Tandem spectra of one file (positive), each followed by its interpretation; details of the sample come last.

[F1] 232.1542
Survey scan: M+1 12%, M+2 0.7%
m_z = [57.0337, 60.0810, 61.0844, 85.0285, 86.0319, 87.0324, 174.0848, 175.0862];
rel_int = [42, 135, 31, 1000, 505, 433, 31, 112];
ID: Ion formula C11H22NO4+; adduct and structure open. Class: Fatty Acyls. (p = 1.00). It comes off at 429 s. CE 53.
Assigned peaks: 57.0337 C3H5O+; 60.0810 C3H10N+; 85.0285 C4H5O2+

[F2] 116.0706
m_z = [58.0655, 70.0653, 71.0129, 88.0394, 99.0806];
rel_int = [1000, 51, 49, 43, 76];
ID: Ion formula C5H10NO2+; adduct and structure open. May be an in-source fragment. (p = 1.00). It comes off at 429 s. CE 53.
Assigned peaks: 58.0655 C3H8N+ (loss of C2H2O2); 70.0653 C4H8N+ (loss of CH2O2); 71.0129 C3H3O2+ (loss of C2H7N); 88.0394 C3H6NO2+ (loss of C2H4)

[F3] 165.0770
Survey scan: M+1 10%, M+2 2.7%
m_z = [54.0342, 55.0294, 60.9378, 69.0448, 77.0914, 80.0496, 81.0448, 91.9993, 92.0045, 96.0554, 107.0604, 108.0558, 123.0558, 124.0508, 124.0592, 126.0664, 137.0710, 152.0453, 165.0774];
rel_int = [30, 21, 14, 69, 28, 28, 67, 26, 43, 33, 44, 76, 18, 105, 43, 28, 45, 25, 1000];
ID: Ion formula C7H9N4O+; adduct and structure open. (p = 1.00). It comes off at 431 s. CE 53.
Assigned peaks: 54.0342 C3H4N+; 55.0294 C2H3N2+; 69.0448 C3H5N2+ (loss of C4H4N2O); 80.0496 C5H6N+ (loss of C2H3N3O); 81.0448 C4H5N2+ (loss of C3H4N2O); 96.0554 C4H6N3+ (loss of C3H3NO); 107.0604 C6H7N2+ (loss of CH2N2O); 108.0558 C5H6N3+ (loss of C2H3NO); 123.0558 C6H7N2O+ (loss of CH2N2); 124.0508 C5H6N3O+ (loss of C2H3N); 126.0664 C5H8N3O+ (loss of C2HN); 165.0774 C7H9N4O+ precursor

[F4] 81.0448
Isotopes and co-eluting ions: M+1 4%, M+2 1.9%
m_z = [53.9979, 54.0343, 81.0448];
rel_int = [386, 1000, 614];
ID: Ion formula C4H5N2+; adduct and structure open. (p = 0.98). It comes off at 435 s. CE 53.
Ranked candidates for C4H4N2 [M+H]+: Pyrimidine, c1cncnc1, p=4%; Pyrazine, c1cnccn1, p=4%; Pyridazine, c1ccnnc1, p=3%; not listed, p=89%
Assigned peaks: 54.0343 C3H4N+ (loss of HCN); 81.0448 C4H5N2+ precursor

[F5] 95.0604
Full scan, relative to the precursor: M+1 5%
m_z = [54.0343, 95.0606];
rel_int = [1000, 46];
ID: Ion formula C5H7N2+; adduct and structure open. (p = 1.00). It comes off at 435 s. CE 53.
Assigned peaks: 54.0343 C3H4N+ (loss of C2H3N); 95.0606 C5H7N2+ precursor

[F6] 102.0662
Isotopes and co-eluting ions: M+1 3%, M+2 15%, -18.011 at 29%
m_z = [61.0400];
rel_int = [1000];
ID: Ion formula C3H8N3O+; adduct and structure open. (p = 1.00). It comes off at 435 s. CE 53.

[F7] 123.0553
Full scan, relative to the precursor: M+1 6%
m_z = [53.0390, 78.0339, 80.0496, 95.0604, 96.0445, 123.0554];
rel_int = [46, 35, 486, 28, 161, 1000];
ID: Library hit: Nicotinamide; C6H6N2O; [M+H]+; NC(=O)c1cccnc1. (Organoheterocyclic compounds / Pyridines and derivatives). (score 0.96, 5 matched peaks). It comes off at 441 s. CE 53.
Assigned peaks: 53.0390 C4H5+ (loss of C2H2N2O); 78.0339 C5H4N+ (loss of CH3NO); 80.0496 C5H6N+ (loss of HNCO); 96.0445 C5H6NO+ (loss of HCN); 123.0554 C6H7N2O+ precursor

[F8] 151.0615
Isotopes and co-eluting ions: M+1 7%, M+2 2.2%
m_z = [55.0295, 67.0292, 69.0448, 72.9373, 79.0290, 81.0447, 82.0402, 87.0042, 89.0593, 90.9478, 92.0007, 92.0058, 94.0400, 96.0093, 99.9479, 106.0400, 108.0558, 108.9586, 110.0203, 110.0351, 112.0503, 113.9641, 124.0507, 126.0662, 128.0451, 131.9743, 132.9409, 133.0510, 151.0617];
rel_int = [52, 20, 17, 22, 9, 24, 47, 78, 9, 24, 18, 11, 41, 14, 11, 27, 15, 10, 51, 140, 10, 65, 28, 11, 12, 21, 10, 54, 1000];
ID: Ion formula C6H7N4O+; adduct and structure open. Class: Imidazopyrimidines. (p = 1.00). It comes off at 441 s. CE 53.
Assigned peaks: 55.0295 C2H3N2+ (loss of C4H4N2O); 67.0292 C3H3N2+ (loss of C3H4N2O); 69.0448 C3H5N2+ (loss of C3H2N2O); 79.0290 C4H3N2+ (loss of C2H4N2O); 81.0447 C4H5N2+ (loss of C2H2N2O); 82.0402 C3H4N3+ (loss of C3H3NO); 92.0007 C4N2O+•; 94.0400 C4H4N3+ (loss of C2H3NO); 106.0400 C5H4N3+ (loss of CH3NO); 108.0558 C5H6N3+ (loss of HNCO); 110.0351 C4H4N3O+ (loss of C2H3N); 112.0503 C4H6N3O+ (loss of C2HN); 124.0507 C5H6N3O+ (loss of HCN); 133.0510 C6H5N4+ (loss of H2O); 151.0617 C6H7N4O+ precursor

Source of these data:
Species: Mus musculus
Acquired on: Thermo Q Exactive Orbitrap
Sample: treatment: vehicle (saline); material: duodenum intestinal content; time: 4 h after injection; treatment group: Vehicle; chromatography: HILIC; Merck SeQuant ZIC-HILIC (150 x 2.1 mm, 5 µm)
Data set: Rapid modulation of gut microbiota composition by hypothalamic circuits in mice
